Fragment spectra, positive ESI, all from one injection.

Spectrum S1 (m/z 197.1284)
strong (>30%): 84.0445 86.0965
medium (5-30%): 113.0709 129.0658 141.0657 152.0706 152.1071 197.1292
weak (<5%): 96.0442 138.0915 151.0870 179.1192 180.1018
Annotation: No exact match. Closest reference: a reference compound, C=CC=CC(=O)NCCCCCN ([M+H]+ 183.1492), shifted by +13.9793 (+O -H2). Formula C10H16N2O2, [M+H]+. The link is tentative. Retention time: 112 s.
Peaks:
- m/z 84.0445 C4H6NO+ (loss of C6H11NO)
- m/z 86.0965 C5H12N+ (loss of C5H5NO2)
- m/z 96.0442 C5H6NO+ (loss of C5H11NO)
- m/z 113.0709 C5H9N2O+ (loss of C5H8O)
- m/z 138.0915 C8H12NO+ (loss of C2H5NO)
- m/z 141.0657 C6H9N2O2+ (loss of C4H8)
- m/z 151.0870 C8H11N2O+ (loss of C2H6O)
- m/z 152.0706 C8H10NO2+ (loss of C2H7N)
- m/z 152.1071 C9H14NO+ (loss of CH3NO)
- m/z 180.1018 C10H14NO2+ (loss of NH3)
- m/z 197.1292 C10H17N2O2+ (precursor)

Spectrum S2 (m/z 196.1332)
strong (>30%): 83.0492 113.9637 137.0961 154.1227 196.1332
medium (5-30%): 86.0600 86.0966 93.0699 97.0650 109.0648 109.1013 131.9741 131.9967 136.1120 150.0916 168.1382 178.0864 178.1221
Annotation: Composition C11H18NO2+; not identified further. Estimated probability 0.98. Retention time: 157 s.
Peaks:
- m/z 83.0492 C5H7O+ (loss of C6H11NO)
- m/z 86.0600 C4H8NO+ (loss of C7H10O)
- m/z 86.0966 C5H12N+ (loss of C6H6O2)
- m/z 93.0699 C7H9+ (loss of C4H9NO2)
- m/z 97.0650 C6H9O+ (loss of C5H9NO)
- m/z 109.0648 C7H9O+ (loss of C4H9NO)
- m/z 109.1013 C8H13+ (loss of C3H5NO2)
- m/z 136.1120 C9H14N+ (loss of C2H4O2)
- m/z 137.0961 C9H13O+ (loss of C2H5NO)
- m/z 150.0916 C9H12NO+ (loss of C2H6O)
- m/z 154.1227 C9H16NO+ (loss of C2H2O)
- m/z 168.1382 C10H18NO+ (loss of CO)
- m/z 178.1221 C11H16NO+ (loss of H2O)
- m/z 196.1332 C11H18NO2+ (precursor)

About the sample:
Organism: Homo sapiens
MS platform: Q Exactive
Study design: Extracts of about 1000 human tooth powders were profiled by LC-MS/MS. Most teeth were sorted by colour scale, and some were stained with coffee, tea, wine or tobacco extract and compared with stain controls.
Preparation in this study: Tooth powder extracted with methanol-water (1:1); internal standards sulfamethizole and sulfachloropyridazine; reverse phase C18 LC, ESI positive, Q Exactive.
Run details: extract: methanol-water (1:1); material: tooth powder; clinical group: no disease reported; method: C18 reverse phase, ESI positive, Q Exactive
Data set: phase2 1000 teeth
MassIVE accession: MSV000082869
